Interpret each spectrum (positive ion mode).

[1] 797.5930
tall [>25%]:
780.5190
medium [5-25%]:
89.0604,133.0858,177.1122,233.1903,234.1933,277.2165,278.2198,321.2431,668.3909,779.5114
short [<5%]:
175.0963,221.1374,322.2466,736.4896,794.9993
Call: No confident match or formula. RT 57 s.

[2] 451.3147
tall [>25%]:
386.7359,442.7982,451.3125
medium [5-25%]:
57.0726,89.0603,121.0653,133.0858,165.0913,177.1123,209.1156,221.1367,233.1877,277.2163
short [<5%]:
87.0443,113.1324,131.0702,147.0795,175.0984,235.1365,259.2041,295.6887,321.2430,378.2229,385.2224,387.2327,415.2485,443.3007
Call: Not annotated. RT 62 s.

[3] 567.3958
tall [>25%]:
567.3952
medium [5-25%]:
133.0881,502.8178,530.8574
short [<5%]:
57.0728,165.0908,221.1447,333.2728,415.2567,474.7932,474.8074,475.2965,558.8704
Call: No annotation. RT 95 s.

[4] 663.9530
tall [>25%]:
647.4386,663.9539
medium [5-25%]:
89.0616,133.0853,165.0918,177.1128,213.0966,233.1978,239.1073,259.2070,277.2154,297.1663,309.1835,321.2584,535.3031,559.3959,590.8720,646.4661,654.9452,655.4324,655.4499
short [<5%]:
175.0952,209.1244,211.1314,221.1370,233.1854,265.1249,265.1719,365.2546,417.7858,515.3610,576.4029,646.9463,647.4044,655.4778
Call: No annotation. RT 124 s.

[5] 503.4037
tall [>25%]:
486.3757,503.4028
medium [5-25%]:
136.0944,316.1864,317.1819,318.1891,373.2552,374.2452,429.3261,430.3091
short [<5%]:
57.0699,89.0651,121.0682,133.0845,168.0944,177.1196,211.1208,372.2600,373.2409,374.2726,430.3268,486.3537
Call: Unknown. RT 138 s.

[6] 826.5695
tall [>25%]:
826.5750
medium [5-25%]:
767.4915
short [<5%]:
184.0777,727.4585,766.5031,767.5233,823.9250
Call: Unassigned. RT 449 s.

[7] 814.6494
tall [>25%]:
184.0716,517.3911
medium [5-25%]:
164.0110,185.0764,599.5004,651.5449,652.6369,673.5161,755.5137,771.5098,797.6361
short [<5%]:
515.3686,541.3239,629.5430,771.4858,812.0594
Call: Not annotated. RT 480 s.

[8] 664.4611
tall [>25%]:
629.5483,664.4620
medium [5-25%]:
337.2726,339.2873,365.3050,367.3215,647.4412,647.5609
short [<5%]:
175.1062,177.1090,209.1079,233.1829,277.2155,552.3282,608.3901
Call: No annotation. RT 487 s.

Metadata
Source: Rattus norvegicus
Method: positive mode
Strain: low capacity runner (LCR)
Treatment: 10 minutes exercise
Material: isolated skeletal muscle mitochondria (gastrocnemius)
Title: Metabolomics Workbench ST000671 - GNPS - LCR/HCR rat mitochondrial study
Keywords: Metabolomics Workbench, ST000671, MS analysis
